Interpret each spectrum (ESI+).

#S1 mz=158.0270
53.039(15) "C4H5+ loss of C2H3NO2S", 77.039(11) "C6H5+ phenyl", 78.998(2), 81.034(3) "C5H5O+ loss of CH3NOS", 95.050(100) "C6H7O+ loss of HNOS", 97.008(7), 105.045(30), 106.992(13),
125.003(32), 141.000(81) "C6H5O2S+ loss of NH3"
Which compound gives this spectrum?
Neutral formula C6H7NO2S ([M+H]+); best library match Benzenesulfonamide, SMILES N=S(=O)(O)c1ccccc1. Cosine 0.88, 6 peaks. RT = 0.2 min

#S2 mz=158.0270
53.039(9) "C4H5+ loss of C2H3NO2S", 77.039(9) "C6H5+ loss of H3NO2S", 81.034(3), 95.050(100) "C6H7O+ loss of HNOS", 97.008(9), 105.045(29), 106.992(16), 125.003(40),
141.000(76) "C6H5O2S+ loss of NH3"
Best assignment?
The ion is C6H8NO2S+. Class: Benzene and substituted derivatives. (p = 1.00). RT = 0.5 min

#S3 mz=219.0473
53.039(7) "C4H5+ loss of C8H6O2S", 95.050(57) "C6H7O+ loss of C6H4OS", 105.045(19), 141.000(91) "C6H5O2S+ loss of C6H6", 159.116(5), 172.952(11), 177.967(19), 190.963(10),
201.092(6), 219.048(100) "C12H11O2S+ (precursor)"
Which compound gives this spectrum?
Diphenylsulfone, O=S(=O)(c1ccccc1)c1ccccc1 or a close isomer (C12H10O2S, [M+H]+). Class: Benzene and substituted derivatives. (p = 0.97). RT = 0.5 min.
Chance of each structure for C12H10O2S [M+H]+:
Diphenylsulfone, O=S(=O)(c1ccccc1)c1ccccc1 0.47
other 0.53

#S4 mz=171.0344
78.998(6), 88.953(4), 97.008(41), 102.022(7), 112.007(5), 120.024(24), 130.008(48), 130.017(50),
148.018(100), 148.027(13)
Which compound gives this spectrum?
Not annotated. RT = 0.5 min

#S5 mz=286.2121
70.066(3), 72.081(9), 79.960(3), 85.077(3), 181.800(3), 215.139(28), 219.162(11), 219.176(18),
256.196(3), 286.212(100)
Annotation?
Not annotated. RT = 0.6 min

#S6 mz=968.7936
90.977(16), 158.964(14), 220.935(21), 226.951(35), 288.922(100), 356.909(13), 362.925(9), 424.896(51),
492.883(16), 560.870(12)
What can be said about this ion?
No annotation. RT = 0.7 min

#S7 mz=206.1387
60.082(4) "C3H10N+ loss of C6H10O4", 88.076(9) "C4H10NO+ loss of C5H10O3", 112.076(6) "C6H10NO+ loss of C3H10O3", 116.071(5) "C5H10NO2+ loss of C4H10O2", 132.102(7) "C6H14NO2+ loss of C3H6O2", 156.102(6) "C8H14NO2+ loss of CH6O2", 174.112(21) "C8H16NO3+ loss of CH4O", 188.092(3),
188.128(14) "C9H18NO3+ loss of H2O", 206.139(100) "C9H20NO4+ (precursor)"
Identity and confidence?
Likely formula C9H19NO4 ([M+H]+, ion C9H20NO4+). (p = 0.84). RT = 0.7 min.
Chance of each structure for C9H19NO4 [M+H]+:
4-(dimethylamino)-2-methoxy-6-methyloxane-3,5-diol, COC1OC(C)C(O)C(N(C)C)C1O 0.16
other 0.84

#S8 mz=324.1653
60.045(18) "C2H6NO+", 74.061(20) "C3H8NO+", 84.045(22) "C4H6NO+", 104.071(15) "C4H10NO2+", 118.086(20) "C5H12NO2+", 130.086(16) "C6H12NO2+ loss of C7H14O6", 146.081(48) "C6H12NO3+ loss of C7H14O5", 160.097(66) "C7H14NO3+ loss of C6H12O5",
306.155(50) "C13H24NO7+ loss of H2O", 324.165(100) "C13H26NO8+ (precursor)"
Identity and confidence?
Likely formula C13H25NO8 ([M+H]+, ion C13H26NO8+). (p = 0.91). RT = 0.7 min

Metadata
Study organism: Synechococcus and Environmental
Mass spectrometer: Q-Exactive HF
Study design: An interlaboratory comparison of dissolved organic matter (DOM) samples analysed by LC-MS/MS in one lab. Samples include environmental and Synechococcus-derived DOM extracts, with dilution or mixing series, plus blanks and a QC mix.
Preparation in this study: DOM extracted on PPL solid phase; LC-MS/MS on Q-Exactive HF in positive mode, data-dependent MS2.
Sample: method: Q-Exactive HF, positive mode, MS2
Project: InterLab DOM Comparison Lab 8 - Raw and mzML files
Tags: InterLab DOM Samples
